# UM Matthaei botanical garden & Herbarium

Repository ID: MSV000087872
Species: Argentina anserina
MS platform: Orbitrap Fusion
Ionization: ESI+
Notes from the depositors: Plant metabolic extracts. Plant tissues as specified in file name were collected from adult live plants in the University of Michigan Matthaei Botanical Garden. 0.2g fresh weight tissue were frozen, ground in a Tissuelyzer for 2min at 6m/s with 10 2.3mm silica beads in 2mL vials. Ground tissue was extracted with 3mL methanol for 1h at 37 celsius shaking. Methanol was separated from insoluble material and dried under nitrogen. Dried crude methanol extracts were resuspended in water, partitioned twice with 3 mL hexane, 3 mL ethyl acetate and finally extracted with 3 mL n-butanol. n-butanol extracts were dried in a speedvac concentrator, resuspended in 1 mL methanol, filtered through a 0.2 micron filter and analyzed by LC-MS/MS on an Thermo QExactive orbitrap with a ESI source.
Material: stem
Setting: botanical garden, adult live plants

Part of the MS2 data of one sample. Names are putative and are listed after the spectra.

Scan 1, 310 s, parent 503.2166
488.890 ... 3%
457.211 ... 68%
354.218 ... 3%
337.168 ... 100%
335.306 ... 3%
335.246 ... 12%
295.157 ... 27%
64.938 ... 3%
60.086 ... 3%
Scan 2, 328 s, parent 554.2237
424.157 ... 6%
335.329 ... 12%
147.064 ... 4%
129.055 ... 8% C6H9O3+
110.038 ... 4%
107.049 ... 100% C7H7O+
85.029 ... 12% C4H5O2+
82.918 ... 4%
82.867 ... 3%
71.050 ... 7% C4H7O+
65.948 ... 4%
57.943 ... 3%
Scan 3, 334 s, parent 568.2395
466.278 ... 3%
335.338 ... 9%
335.294 ... 7%
271.730 ... 3%
267.123 ... 7% C14H19O5+
240.055 ... 3%
231.102 ... 4%
164.091 ... 4% C6H14NO4+
163.075 ... 12% C10H11O2+
147.065 ... 20% C6H11O4+
129.055 ... 40% C6H9O3+
127.039 ... 5% C6H7O3+
121.065 ... 100% C8H9O+
85.029 ... 61% C4H5O2+
83.050 ... 4%
75.045 ... 4%
71.050 ... 30% C4H7O+
57.034 ... 3%
Scan 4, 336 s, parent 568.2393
554.123 ... 6%
424.156 ... 6%
335.334 ... 19%
335.297 ... 8%
271.747 ... 5%
267.124 ... 5% C14H19O5+
238.897 ... 4%
164.092 ... 9% C6H14NO4+
163.076 ... 20% C10H11O2+
147.065 ... 15% C6H11O4+
129.055 ... 57% C6H9O3+
121.065 ... 100% C8H9O+
103.101 ... 4%
85.029 ... 70% C4H5O2+
83.050 ... 7% C5H7O+
82.907 ... 4%
75.045 ... 5% C3H7O2+
71.050 ... 27% C4H7O+
Scan 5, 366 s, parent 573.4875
573.486 ... 100% C37H65O4+ precursor
335.381 ... 24%
135.117 ... 9% C10H15+
123.117 ... 10% C9H15+
121.101 ... 10% C9H13+
109.101 ... 28% C8H13+
107.086 ... 10% C8H11+
97.102 ... 19% C7H13+
95.086 ... 32% C7H11+
93.070 ... 23% C7H9+
85.102 ... 13% C6H13+
83.086 ... 20% C6H11+
81.070 ... 25% C6H9+
79.055 ... 12% C6H7+
71.086 ... 22% C5H11+
69.070 ... 12% C5H9+
67.055 ... 19% C5H7+
57.071 ... 21% C4H9+
Scan 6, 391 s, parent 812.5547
746.293 ... 5%
683.081 ... 5%
625.635 ... 5%
551.502 ... 42% C35H67O4+
539.291 ... 9% C25H47O10S+
469.549 ... 4%
424.091 ... 4%
335.294 ... 8% C22H39O2+
335.255 ... 12%
313.273 ... 100% C19H37O3+
264.107 ... 4%
239.236 ... 11% C16H31O+
191.000 ... 5% C6H7O5S+
151.151 ... 4%
97.101 ... 4% C7H13+
95.086 ... 4%
Scan 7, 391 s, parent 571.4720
571.471 ... 100% C37H63O4+ precursor
261.221 ... 5% C18H29O+
159.116 ... 3% C12H15+
145.101 ... 3% C11H13+
135.116 ... 8% C10H15+
133.101 ... 4% C10H13+
121.101 ... 10% C9H13+
111.117 ... 6% C8H15+
109.101 ... 5% C8H13+
107.086 ... 5% C8H11+
105.070 ... 2% C8H9+
97.102 ... 15% C7H13+
95.086 ... 8% C7H11+
93.070 ... 7% C7H9+
91.055 ... 2% C7H7+
83.086 ... 12% C6H11+
81.070 ... 7% C6H9+
79.055 ... 5% C6H7+
Scan 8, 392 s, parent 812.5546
746.184 ... 7%
714.925 ... 5%
652.701 ... 5%
612.087 ... 5%
551.502 ... 47% C35H67O4+
539.287 ... 10% C25H47O10S+
335.300 ... 7%
335.263 ... 12% C18H39O3S+
313.273 ... 100% C19H37O3+
239.237 ... 13% C16H31O+
95.086 ... 5% C7H11+
85.102 ... 4% C6H13+
71.086 ... 5% C5H11+
65.954 ... 3%
57.071 ... 5% C4H9+

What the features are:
1 (503.2166): No confident match or formula.
2 (554.2237): Likely formula C26H32O12 ([M+NH4]+, ion C26H36NO12+). Likely class: Organooxygen compounds.
3 (568.2395): Likely formula C27H34O12 ([M+NH4]+, ion C27H38NO12+). Likely class: Organooxygen compounds.
4 (568.2393): Likely formula C27H34O12 ([M+NH4]+, ion C27H38NO12+). Likely class: Organooxygen compounds.
5 (573.4875): Ion formula probably C37H65O4+.
6 (812.5547): sulfoquinovosyldiacylglycerol; SQDG 16:0_16:0; C41H78O12S; [M+NH4]+.
7 (571.4720): Ion formula C37H63O4+; adduct and structure open. Likely class: Glycerolipids.
8 (812.5546): [M+NH4]+ of SQDG 16:0_16:0, C41H78O12S (rule-based lipid annotation). Branching and the place of the chain on the backbone are not determined.
